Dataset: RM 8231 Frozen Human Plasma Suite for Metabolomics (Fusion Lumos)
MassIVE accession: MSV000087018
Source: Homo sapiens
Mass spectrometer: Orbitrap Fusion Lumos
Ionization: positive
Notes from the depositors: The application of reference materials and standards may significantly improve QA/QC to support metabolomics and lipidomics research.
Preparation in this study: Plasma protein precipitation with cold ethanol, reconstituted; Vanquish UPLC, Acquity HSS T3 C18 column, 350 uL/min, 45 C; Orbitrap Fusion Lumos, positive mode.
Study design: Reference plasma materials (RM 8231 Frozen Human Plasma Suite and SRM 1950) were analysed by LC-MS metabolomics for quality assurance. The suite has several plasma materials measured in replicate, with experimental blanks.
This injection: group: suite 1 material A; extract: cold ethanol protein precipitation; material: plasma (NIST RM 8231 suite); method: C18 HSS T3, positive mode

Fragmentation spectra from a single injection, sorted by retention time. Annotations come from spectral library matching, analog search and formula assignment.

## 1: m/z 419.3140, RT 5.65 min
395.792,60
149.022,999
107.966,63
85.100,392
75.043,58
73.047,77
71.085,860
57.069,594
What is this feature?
Formula only (level 4): C26H42O4, [M+H]+.
Peak assignments: 57.069 = C4H9+; 71.085 = C5H11+; 75.043 = C3H7O2+; 85.100 = C6H13+; 149.022 = C8H5O3+

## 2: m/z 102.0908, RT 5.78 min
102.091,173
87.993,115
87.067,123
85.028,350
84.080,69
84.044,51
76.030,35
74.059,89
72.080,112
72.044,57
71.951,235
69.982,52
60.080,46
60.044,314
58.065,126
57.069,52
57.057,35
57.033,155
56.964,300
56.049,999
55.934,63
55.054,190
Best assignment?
The ion is C5H12NO+. May be an in-source fragment. Estimated probability 1.00.
Peak assignments: 55.054 = C4H7+ (loss of CH5NO); 56.049 = C3H6N+ (loss of C2H6O); 57.033 = C3H5O+ (loss of C2H7N); 57.069 = C4H9+ (loss of CH3NO); 58.065 = C3H8N+ (loss of C2H4O); 60.044 = C2H6NO+ (loss of C3H6); 60.080 = C3H10N+ (loss of C2H2O); 72.044 = C3H6NO+ (loss of C2H6); 72.080 = C4H10N+ (loss of CH2O); 74.059 = C3H8NO+ (loss of C2H4); 84.080 = C5H10N+ (loss of H2O); 102.091 = C5H12NO+ (precursor)

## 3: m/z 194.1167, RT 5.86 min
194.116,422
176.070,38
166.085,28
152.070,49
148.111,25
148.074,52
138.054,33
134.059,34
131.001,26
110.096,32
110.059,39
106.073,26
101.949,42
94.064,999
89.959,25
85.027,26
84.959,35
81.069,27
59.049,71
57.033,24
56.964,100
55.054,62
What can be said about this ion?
The ion is C11H16NO2+. Estimated probability 0.99.
Peak assignments: 55.054 = C4H7+; 59.049 = C3H7O+; 94.064 = C6H8N+; 148.074 = C9H10NO+ (loss of C2H6O); 152.070 = C8H10NO2+ (loss of C3H6); 194.116 = C11H16NO2+ (precursor)

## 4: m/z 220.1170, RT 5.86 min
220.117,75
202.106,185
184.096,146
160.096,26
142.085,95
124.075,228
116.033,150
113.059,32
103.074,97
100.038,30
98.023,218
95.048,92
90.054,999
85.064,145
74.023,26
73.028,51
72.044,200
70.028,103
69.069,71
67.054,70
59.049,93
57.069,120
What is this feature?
pantothenic acid, C9H17NO5, [M+H]+, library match (level 2). SMILES CC(C)(CO)C(O)C(=O)NCCC(=O)O.
Peak assignments: 57.069 = C4H9+; 59.049 = C3H7O+; 67.054 = C5H7+; 69.069 = C5H9+; 70.028 = C3H4NO+; 72.044 = C3H6NO+; 73.028 = C3H5O2+; 74.023 = C2H4NO2+; 85.064 = C5H9O+; 90.054 = C3H8NO2+; 95.048 = C6H7O+; 98.023 = C4H4NO2+; 100.038 = C4H6NO2+; 103.074 = C5H11O2+; 113.059 = C6H9O2+; 116.033 = C4H6NO3+; 124.075 = C7H10NO+ (loss of C2H8O4); 142.085 = C7H12NO2+ (loss of C2H6O3); 160.096 = C7H14NO3+ (loss of C2H4O2); 184.096 = C9H14NO3+ (loss of 2 H2O); 202.106 = C9H16NO4+ (loss of H2O); 220.117 = C9H18NO5+ (precursor)

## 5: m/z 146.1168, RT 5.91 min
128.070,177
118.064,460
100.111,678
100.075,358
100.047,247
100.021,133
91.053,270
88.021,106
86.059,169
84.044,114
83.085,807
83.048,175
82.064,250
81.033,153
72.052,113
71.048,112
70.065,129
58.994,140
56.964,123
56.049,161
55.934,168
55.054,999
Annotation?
The ion is C7H16NO2+. Estimated probability 1.00.
Peak assignments: 55.054 = C4H7+ (loss of C3H9NO2); 56.049 = C3H6N+ (loss of C4H10O2); 70.065 = C4H8N+ (loss of C3H8O2); 71.048 = C4H7O+ (loss of C3H9NO); 82.064 = C5H8N+ (loss of C2H8O2); 83.048 = C5H7O+ (loss of C2H9NO); 83.085 = C6H11+ (loss of CH5NO2); 84.044 = C4H6NO+ (loss of C3H10O); 86.059 = C4H8NO+ (loss of C3H8O); 100.075 = C5H10NO+ (loss of C2H6O); 100.111 = C6H14N+ (loss of CH2O2)

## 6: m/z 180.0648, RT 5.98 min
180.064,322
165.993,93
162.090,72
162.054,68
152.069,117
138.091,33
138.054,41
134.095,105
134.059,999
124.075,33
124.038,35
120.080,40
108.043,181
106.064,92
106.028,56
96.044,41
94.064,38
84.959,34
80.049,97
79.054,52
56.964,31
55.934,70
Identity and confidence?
The ion is C9H10NO3+. Estimated probability 0.99.
Structure candidates for C9H9NO3 [M+H]+, most likely first: CC1C(=O)OCc2ccc(C=O)n21 0.26; something else 0.74
Peak assignments: 79.054 = C6H7+; 80.049 = C5H6N+; 96.044 = C5H6NO+ (loss of C4H4O2); 106.028 = C6H4NO+ (loss of C3H6O2); 106.064 = C7H8N+ (loss of C2H2O3); 108.043 = C6H6NO+ (loss of C3H4O2); 134.059 = C8H8NO+ (loss of CH2O2); 138.054 = C7H8NO2+ (loss of C2H2O); 152.069 = C8H10NO2+ (loss of CO); 162.054 = C9H8NO2+ (loss of H2O); 180.064 = C9H10NO3+ (precursor)

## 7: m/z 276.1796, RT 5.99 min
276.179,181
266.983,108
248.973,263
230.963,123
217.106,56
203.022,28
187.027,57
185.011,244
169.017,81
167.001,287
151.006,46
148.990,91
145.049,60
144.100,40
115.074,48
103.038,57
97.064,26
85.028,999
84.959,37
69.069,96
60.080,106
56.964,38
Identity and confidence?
[M+H]+ of CAR 6:0;O, C13H25NO5 (rule-based lipid annotation). The places of the oxygens and of any double bond are not determined.
Peak assignments: 60.080 = C3H10N+; 69.069 = C5H9+; 85.028 = C4H5O2+; 103.038 = C4H7O3+; 115.074 = C6H11O2+; 144.100 = C7H14NO2+; 145.049 = C6H9O4+; 217.106 = C10H17O5+ (loss of C3H9N); 276.179 = C13H26NO5+ (precursor)

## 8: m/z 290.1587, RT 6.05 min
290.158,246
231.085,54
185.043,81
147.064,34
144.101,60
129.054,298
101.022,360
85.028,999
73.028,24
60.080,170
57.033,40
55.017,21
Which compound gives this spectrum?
Fragments are those of a acylcarnitine. Mass fits CAR 6:1;O2, C13H23NO6, as [M+H]+. The places of the oxygens and of any double bond are not determined.
Peak assignments: 60.080 = C3H10N+; 85.028 = C4H5O2+; 101.022 = C4H5O3+; 129.054 = C6H9O3+; 144.101 = C7H14NO2+; 231.085 = C10H15O6+ (loss of C3H9N); 290.158 = C13H24NO6+ (precursor)

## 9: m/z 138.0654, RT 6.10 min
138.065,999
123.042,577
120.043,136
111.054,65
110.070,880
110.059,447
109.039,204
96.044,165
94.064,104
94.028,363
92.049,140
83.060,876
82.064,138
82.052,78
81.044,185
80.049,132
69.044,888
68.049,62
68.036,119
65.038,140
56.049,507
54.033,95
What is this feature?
C6H8N3O+; most likely C6H7N3O as [M+H]+. No structure assigned. Estimated probability 0.95.
Peak assignments: 54.033 = C3H4N+ (loss of C3H4N2O); 56.049 = C3H6N+ (loss of C3H2N2O); 65.038 = C5H5+ (loss of CH3N3O); 68.049 = C4H6N+ (loss of C2H2N2O); 69.044 = C3H5N2+ (loss of C3H3NO); 80.049 = C5H6N+ (loss of CH2N2O); 81.044 = C4H5N2+ (loss of C2H3NO); 82.064 = C5H8N+ (loss of CN2O); 83.060 = C4H7N2+ (loss of C2HNO); 94.028 = C5H4NO+ (loss of CH4N2); 96.044 = C5H6NO+ (loss of CH2N2); 109.039 = C5H5N2O+ (loss of CH3N); 110.070 = C5H8N3+ (loss of CO); 111.054 = C5H7N2O+ (loss of HCN); 123.042 = C5H5N3O+•; 138.065 = C6H8N3O+ (precursor)

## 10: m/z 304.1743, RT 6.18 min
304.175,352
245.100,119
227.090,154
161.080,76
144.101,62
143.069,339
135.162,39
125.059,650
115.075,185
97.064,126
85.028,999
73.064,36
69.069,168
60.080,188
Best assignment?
Level 3: CAR 7:1;O2 | C14H25NO6 | [M+H]+. The places of the oxygens and of any double bond are not determined.
Peak assignments: 60.080 = C3H10N+; 69.069 = C5H9+; 85.028 = C4H5O2+; 97.064 = C6H9O+; 115.075 = C6H11O2+; 125.059 = C7H9O2+; 143.069 = C7H11O3+; 144.101 = C7H14NO2+; 161.080 = C7H13O4+; 227.090 = C11H15O5+ (loss of C3H11NO); 245.100 = C11H17O6+ (loss of C3H9N); 304.175 = C14H26NO6+ (precursor)

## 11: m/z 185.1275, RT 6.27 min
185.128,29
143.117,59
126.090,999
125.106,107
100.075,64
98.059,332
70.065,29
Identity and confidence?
The ion is C9H17N2O2+. Class: Pyrrolidines. Estimated probability 1.00.
Peak assignments: 98.059 = C5H8NO+ (loss of C4H9NO); 100.075 = C5H10NO+ (loss of C4H7NO); 125.106 = C7H13N2+ (loss of C2H4O2); 126.090 = C7H12NO+ (loss of C2H5NO); 143.117 = C7H15N2O+ (loss of C2H2O); 185.128 = C9H17N2O2+ (precursor)

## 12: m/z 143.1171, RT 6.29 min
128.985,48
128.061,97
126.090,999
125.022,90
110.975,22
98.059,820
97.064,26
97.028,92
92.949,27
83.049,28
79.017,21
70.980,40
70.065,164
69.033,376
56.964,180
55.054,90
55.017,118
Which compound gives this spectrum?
The ion is C7H15N2O+. Estimated probability 1.00.
Peak assignments: 55.017 = C3H3O+ (loss of C4H12N2); 55.054 = C4H7+ (loss of C3H8N2O); 69.033 = C4H5O+ (loss of C3H10N2); 70.065 = C4H8N+ (loss of C3H7NO); 98.059 = C5H8NO+ (loss of C2H7N); 126.090 = C7H12NO+ (loss of NH3)

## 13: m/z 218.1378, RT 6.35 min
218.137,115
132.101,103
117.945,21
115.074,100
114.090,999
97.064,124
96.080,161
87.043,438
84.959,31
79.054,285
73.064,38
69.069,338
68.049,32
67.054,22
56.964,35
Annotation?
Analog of 6-Acetamidohexanoic acid (CC(=O)NCCCCCC(=O)O); mass difference +44.0262, +C2H4O. That gives C10H19NO4 ([M+H]+). The scaffold is a hypothesis.
Peak assignments: 67.054 = C5H7+; 68.049 = C4H6N+; 69.069 = C5H9+; 73.064 = C4H9O+; 79.054 = C6H7+; 87.043 = C4H7O2+; 96.080 = C6H10N+; 97.064 = C6H9O+; 114.090 = C6H12NO+; 115.074 = C6H11O2+; 218.137 = C10H20NO4+ (precursor)

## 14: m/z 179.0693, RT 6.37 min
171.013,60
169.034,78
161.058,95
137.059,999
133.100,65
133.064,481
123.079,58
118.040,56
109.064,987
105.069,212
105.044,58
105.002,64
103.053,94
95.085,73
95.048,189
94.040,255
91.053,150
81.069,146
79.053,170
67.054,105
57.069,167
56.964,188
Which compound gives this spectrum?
C10H11O3+; most likely C10H10O3 as [M+H]+. No structure assigned. Estimated probability 0.87.
Peak assignments: 67.054 = C5H7+; 79.053 = C6H7+; 81.069 = C6H9+ (loss of C4H2O3); 91.053 = C7H7+ (loss of C3H4O3); 94.040 = C6H6O+•; 95.048 = C6H7O+ (loss of C4H4O2); 95.085 = C7H11+ (loss of C3O3); 103.053 = C8H7+ (loss of C2H4O3); 105.069 = C8H9+ (loss of C2H2O3); 109.064 = C7H9O+ (loss of C3H2O2); 123.079 = C8H11O+ (loss of C2O2); 133.064 = C9H9O+ (loss of CH2O2); 137.059 = C8H9O2+ (loss of C2H2O); 161.058 = C10H9O2+ (loss of H2O)

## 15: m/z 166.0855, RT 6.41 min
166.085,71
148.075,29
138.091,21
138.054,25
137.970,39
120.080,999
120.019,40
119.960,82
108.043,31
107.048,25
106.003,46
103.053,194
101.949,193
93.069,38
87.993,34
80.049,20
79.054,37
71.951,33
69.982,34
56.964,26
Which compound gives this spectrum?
Formula C9H11NO2, ion [M+H]+. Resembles Phenylalanine (NC(Cc1ccccc1)C(=O)O) but not peak for peak; possibly an isomer. Class: Organic acids and derivatives / Carboxylic acids and derivatives.
Peak assignments: 79.054 = C6H7+ (loss of C3H5NO2); 93.069 = C7H9+ (loss of C2H3NO2); 103.053 = C8H7+ (loss of CH5NO2); 107.048 = C7H7O+ (loss of C2H5NO); 120.080 = C8H10N+ (loss of CH2O2); 166.085 = C9H12NO2+ (precursor)

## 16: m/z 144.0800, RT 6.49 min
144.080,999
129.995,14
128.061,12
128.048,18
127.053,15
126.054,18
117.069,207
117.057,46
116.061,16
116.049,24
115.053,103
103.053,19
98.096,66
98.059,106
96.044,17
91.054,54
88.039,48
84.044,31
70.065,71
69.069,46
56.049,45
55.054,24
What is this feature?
The ion is C10H10N+. Estimated probability 0.99.
Peak assignments: 55.054 = C4H7+ (loss of C6H3N); 56.049 = C3H6N+ (loss of C7H4); 91.054 = C7H7+ (loss of C3H3N); 103.053 = C8H7+ (loss of C2H3N); 115.053 = C9H7+ (loss of CH3N); 116.049 = C8H6N+ (loss of C2H4); 117.057 = C8H7N+•; 117.069 = C9H9+ (loss of HCN); 127.053 = C10H7+ (loss of NH3); 128.048 = C9H6N+ (loss of CH4); 144.080 = C10H10N+ (precursor)

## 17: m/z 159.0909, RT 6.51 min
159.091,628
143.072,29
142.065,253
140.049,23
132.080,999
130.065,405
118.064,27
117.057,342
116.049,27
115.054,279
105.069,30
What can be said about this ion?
The ion is C10H11N2+. Estimated probability 1.00.
Peak assignments: 115.054 = C9H7+ (loss of CH4N2); 117.057 = C8H7N+•; 130.065 = C9H8N+ (loss of CH3N); 132.080 = C9H10N+ (loss of HCN); 142.065 = C10H8N+ (loss of NH3); 159.091 = C10H11N2+ (precursor)

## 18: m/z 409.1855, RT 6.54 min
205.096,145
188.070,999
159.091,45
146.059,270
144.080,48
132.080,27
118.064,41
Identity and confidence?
The ion is C22H25N4O4+. Class: Indoles and derivatives. Estimated probability 0.99.
Structure candidates for C11H12N2O2 [2M+H]+, most likely first: Tryptophan, NC(Cc1c[nH]c2ccccc12)C(=O)O 0.30; something else 0.70
Peak assignments: 118.064 = C8H8N+; 144.080 = C10H10N+; 146.059 = C9H8NO+; 159.091 = C10H11N2+; 188.070 = C11H10NO2+; 205.096 = C11H13N2O2+

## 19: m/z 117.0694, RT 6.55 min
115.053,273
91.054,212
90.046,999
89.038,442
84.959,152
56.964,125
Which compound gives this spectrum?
The ion is C9H9+. Estimated probability 1.00.
Peak assignments: 89.038 = C7H5+ (loss of C2H4); 90.046 = C7H6+•; 91.054 = C7H7+ (loss of C2H2)

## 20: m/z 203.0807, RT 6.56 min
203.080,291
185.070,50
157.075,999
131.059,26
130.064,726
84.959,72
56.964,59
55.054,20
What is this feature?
The ion is C11H11N2O2+. Estimated probability 1.00.
Peak assignments: 130.064 = C9H8N+ (loss of C2H3NO2); 157.075 = C10H9N2+ (loss of CH2O2); 185.070 = C11H9N2O+ (loss of H2O); 203.080 = C11H11N2O2+ (precursor)
